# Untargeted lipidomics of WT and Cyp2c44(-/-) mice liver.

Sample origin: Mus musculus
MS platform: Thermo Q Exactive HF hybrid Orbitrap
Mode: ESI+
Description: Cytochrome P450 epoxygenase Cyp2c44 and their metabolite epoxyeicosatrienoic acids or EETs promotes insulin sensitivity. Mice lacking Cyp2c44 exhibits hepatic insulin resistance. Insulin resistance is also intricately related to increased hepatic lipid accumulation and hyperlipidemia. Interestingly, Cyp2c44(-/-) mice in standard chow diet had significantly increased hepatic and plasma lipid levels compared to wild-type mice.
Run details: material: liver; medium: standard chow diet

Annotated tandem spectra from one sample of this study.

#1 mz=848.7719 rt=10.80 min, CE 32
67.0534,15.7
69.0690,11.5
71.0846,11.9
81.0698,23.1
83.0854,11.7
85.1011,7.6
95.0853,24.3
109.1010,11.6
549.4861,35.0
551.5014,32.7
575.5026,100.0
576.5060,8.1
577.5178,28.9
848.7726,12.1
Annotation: Level 3: TG 50:2 | C53H98O6 | [M+NH4]+.
Peak formulas, by exact mass: 848.7726 C53H102NO6+ (precursor) | 577.5178 C37H69O4+ | 575.5026 C37H67O4+ | 551.5014 C35H67O4+ | 549.4861 C35H65O4+ | 109.1010 C8H13+ | 95.0853 C7H11+ | 85.1011 C6H13+ | 83.0854 C6H11+ | 81.0698 C6H9+ | 71.0846 C5H11+ | 69.0690 C5H9+ | 67.0534 C5H7+

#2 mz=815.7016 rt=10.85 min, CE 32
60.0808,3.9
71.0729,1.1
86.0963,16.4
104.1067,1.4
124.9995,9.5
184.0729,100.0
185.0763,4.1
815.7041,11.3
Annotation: [M+H]+ of SM 42:1;O2, C47H95N2O6P (rule-based lipid annotation).
Peak formulas, by exact mass: 815.7041 C47H96N2O6P+ (precursor) | 184.0729 C5H15NO4P+ | 124.9995 C2H6O4P+ | 86.0963 C5H12N+

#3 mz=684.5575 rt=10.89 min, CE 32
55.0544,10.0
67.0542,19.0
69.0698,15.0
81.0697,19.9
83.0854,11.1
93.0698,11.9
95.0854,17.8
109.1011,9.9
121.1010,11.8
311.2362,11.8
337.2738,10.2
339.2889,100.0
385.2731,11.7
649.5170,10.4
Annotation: Ion formula probably C43H74NO5+.
Peak formulas, by exact mass: 649.5170 C43H69O4+ (loss of H2O + NH3) | 385.2731 C25H37O3+ | 339.2889 C21H39O3+ | 337.2738 C21H37O3+ | 311.2362 C22H31O+ | 109.1011 C8H13+ | 95.0854 C7H11+ | 93.0698 C7H9+ | 83.0854 C6H11+ | 81.0697 C6H9+ | 69.0698 C5H9+ | 67.0542 C5H7+ | 55.0544 C4H7+

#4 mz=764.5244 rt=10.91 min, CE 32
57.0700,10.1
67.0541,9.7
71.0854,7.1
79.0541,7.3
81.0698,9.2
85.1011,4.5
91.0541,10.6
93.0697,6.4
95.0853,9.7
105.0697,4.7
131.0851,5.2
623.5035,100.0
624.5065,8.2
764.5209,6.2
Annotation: PE 38:6, C43H74NO8P, [M+H]+; phosphatidylethanolamine by its class-specific fragments.
Peak formulas, by exact mass: 764.5209 C43H75NO8P+ (precursor) | 623.5035 C41H67O4+ | 131.0851 C10H11+ | 105.0697 C8H9+ | 95.0853 C7H11+ | 93.0697 C7H9+ | 91.0541 C7H7+ | 85.1011 C6H13+ | 81.0698 C6H9+ | 79.0541 C6H7+ | 71.0854 C5H11+ | 67.0541 C5H7+ | 57.0700 C4H9+

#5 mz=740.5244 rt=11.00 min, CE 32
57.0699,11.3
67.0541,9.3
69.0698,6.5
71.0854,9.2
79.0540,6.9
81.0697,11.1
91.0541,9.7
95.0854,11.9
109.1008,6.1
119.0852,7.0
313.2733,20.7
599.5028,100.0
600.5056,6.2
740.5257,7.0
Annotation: Level 3: PE 36:4 | C41H74NO8P | [M+H]+.
Peak formulas, by exact mass: 740.5257 C41H75NO8P+ (precursor) | 599.5028 C39H67O4+ | 313.2733 C19H37O3+ | 119.0852 C9H11+ | 109.1008 C8H13+ | 95.0854 C7H11+ | 91.0541 C7H7+ | 81.0697 C6H9+ | 79.0540 C6H7+ | 71.0854 C5H11+ | 69.0698 C5H9+ | 67.0541 C5H7+ | 57.0699 C4H9+

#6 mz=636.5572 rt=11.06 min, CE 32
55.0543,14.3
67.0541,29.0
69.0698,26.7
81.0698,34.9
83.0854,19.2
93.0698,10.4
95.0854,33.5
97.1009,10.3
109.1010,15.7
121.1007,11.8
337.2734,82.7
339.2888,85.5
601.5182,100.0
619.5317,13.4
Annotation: Lipid: DG 18:1_18:2 (C39H70O5, [M+NH4]+).
Peak formulas, by exact mass: 619.5317 C39H71O5+ (loss of NH3) | 601.5182 C39H69O4+ (loss of H2O + NH3) | 339.2888 C21H39O3+ | 337.2734 C21H37O3+ | 109.1010 C8H13+ | 97.1009 C7H13+ | 95.0854 C7H11+ | 93.0698 C7H9+ | 83.0854 C6H11+ | 81.0698 C6H9+ | 69.0698 C5H9+ | 67.0541 C5H7+ | 55.0543 C4H7+

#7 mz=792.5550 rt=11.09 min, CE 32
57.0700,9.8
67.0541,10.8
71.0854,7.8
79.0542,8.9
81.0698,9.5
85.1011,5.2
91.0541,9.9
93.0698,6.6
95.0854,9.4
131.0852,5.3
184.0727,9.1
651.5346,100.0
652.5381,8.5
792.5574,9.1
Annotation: Composition C45H79NO8P+; not identified further. Likely class: Glycerophospholipids.
Peak formulas, by exact mass: 792.5574 C45H79NO8P+ (precursor) | 651.5346 C43H71O4+ | 184.0727 C5H15NO4P+ | 131.0852 C10H11+ | 95.0854 C7H11+ | 93.0698 C7H9+ | 91.0541 C7H7+ | 85.1011 C6H13+ | 81.0698 C6H9+ | 79.0542 C6H7+ | 71.0854 C5H11+ | 67.0541 C5H7+ | 57.0700 C4H9+

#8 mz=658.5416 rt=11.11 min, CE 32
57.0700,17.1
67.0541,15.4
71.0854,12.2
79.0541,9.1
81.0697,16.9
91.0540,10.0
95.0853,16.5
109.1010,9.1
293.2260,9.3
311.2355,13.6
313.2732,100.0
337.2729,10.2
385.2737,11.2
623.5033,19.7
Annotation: Likely formula C41H68O5 ([M+NH4]+, ion C41H72NO5+). Likely class: Glycerolipids.
Peak formulas, by exact mass: 623.5033 C41H67O4+ (loss of H2O + NH3) | 385.2737 C25H37O3+ | 337.2729 C21H37O3+ | 313.2732 C19H37O3+ | 311.2355 C22H31O+ | 293.2260 C22H29+ | 109.1010 C8H13+ | 95.0853 C7H11+ | 91.0540 C7H7+ | 81.0697 C6H9+ | 79.0541 C6H7+ | 71.0854 C5H11+ | 67.0541 C5H7+ | 57.0700 C4H9+
